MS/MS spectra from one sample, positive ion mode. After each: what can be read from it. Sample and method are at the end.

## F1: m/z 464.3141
155.0107  1 | 173.0200  1 | 292.3004  39 C20H38N+ | 310.3114  27 C20H40NO+ | 390.2769  6 C20H41NO4P+ (loss of C3H6O2) | 446.3041  25 C23H45NO5P+ (loss of H2O) | 464.3139  100 C23H47NO6P+ (precursor)
Lipid LPE O-18:2 (C23H46NO6P, [M+H]+); chains and positions are not fixed. Confidence 0.95. tR 129 s.

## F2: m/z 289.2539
107.0493  31 C7H7O+ | 135.0808  63 C9H11O+ | 149.0589  6 | 149.0939  8 | 163.1115  100 C11H15O+ | 177.1317  4 | 191.1372  4 | 191.1781  5 C14H23+ (loss of C6H10O) | 205.1586  15 C14H21O+ (loss of C6H12) | 216.1483  3 | 233.1518  3 | 233.1892  4 C16H25O+ (loss of C4H8) | 272.1294  3 | 289.2501  93 C20H33O+ (precursor)
Composition C20H33O+; not identified further. Confidence 0.99. tR 151 s.

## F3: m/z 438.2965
155.0114  1 C3H8O5P+ | 239.1503  2 | 266.2831  31 C18H36N+ | 284.2940  13 C18H38NO+ | 319.1917  1 | 364.2632  4 | 395.2564  1 | 420.2881  13 C21H43NO5P+ (loss of H2O) | 421.3531  7 | 438.2981  100 C21H45NO6P+ (precursor)
[M+H]+ of C21H44NO6P. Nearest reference: LPE O-16:1; the fit is partial. Double-bond position and branching are not determined. tR 118 s.

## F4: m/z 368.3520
67.0541  2 C5H7+ | 83.0839  2 | 88.1129  9 C5H14N+ | 89.1159  4 | 109.1000  2 C8H13+ | 121.1094  2 | 159.1133  2 | 179.1074  4 | 219.1696  5 | 309.2798  35 C20H37O2+ (loss of C3H9N) | 327.2279  4 | 333.2804  5 | 350.3104  3 | 350.3417  21 C23H44NO+ (loss of H2O) | 351.2131  3 | 351.2362  4 | 351.2899  5 | 368.3535  100 C23H46NO2+ (precursor)
Composition C23H46NO2+; not identified further. Confidence 0.97. tR 144 s.

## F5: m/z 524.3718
86.0974  1 | 104.1075  6 C5H14NO+ | 125.0003  1 C2H6O4P+ | 184.0733  27 C5H15NO4P+ | 258.1098  1 | 341.3066  2 C21H41O3+ | 506.3614  15 C26H53NO6P+ (loss of H2O) | 522.7042  1 | 524.3710  100 C26H55NO7P+ (precursor)
Level 3: LPC 18:0 | C26H54NO7P | [M+H]+. tR 145 s.

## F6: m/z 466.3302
155.0094  1 | 294.3152  35 C20H40N+ | 312.3261  18 C20H42NO+ | 392.2948  4 C20H43NO4P+ (loss of C3H6O2) | 423.2889  1 | 448.3183  17 C23H47NO5P+ (loss of H2O) | 466.3295  100 C23H49NO6P+ (precursor)
C23H49NO6P+; most likely C23H48NO6P as [M+H]+. No structure assigned. Class: Glycerophospholipids. Confidence 0.98. tR 169 s.

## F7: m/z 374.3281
81.0706  4 | 83.0870  3 | 95.0852  4 | 97.1002  4 | 109.1007  5 C8H13+ | 121.1023  7 C9H13+ | 135.1154  10 | 149.1313  5 C11H17+ | 163.1481  4 C12H19+ | 177.1610  3 | 247.2408  24 C18H31+ | 265.2513  64 C18H33O+ | 283.2580  10 | 326.3465  7 | 339.2894  91 C21H39O3+ (loss of H2O + NH3) | 357.2989  100 C21H41O4+ (loss of NH3) | 374.3258  47 C21H44NO4+ (precursor)
Lipid MG 18:1 (C21H40O4, [M+NH4]+); chains and positions are not fixed. Confidence 0.90. tR 172 s.

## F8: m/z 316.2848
70.0663  1 | 87.0448  6 C4H7O2+ | 88.0752  1 C4H10NO+ | 102.0912  1 C5H12NO+ | 175.1498  1 | 230.2517  3 | 249.2139  1 | 256.2632  21 C16H34NO+ (loss of C2H4O2) | 256.9612  2 | 258.2776  2 C16H36NO+ (loss of C2H2O2) | 267.2320  4 C17H31O2+ (loss of CH7NO) | 274.2813  1 | 275.1545  2 | 298.3163  1 | 299.2627  3 | 299.2818  1 | 316.2859  100 C18H38NO3+ (precursor)
Composition C18H38NO3+; not identified further. Confidence 1.00. tR 117 s.
Chance of each structure for C18H37NO3 [M+H]+: 2-[dodecyl(2-hydroxyethyl)amino]ethyl acetate, CCCCCCCCCCCCN(CCO)CCOC(C)=O (0.26) | not listed (0.74)

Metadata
Source: Mus musculus
Sample: material: dorsal root ganglia; treatment: control diet; time: 24 weeks of age; strain: C57BL/6
Title: Metabolomics Workbench ST000676 - GNPS - Effect of high fat diet and streptozotocin treatment on neuropathy
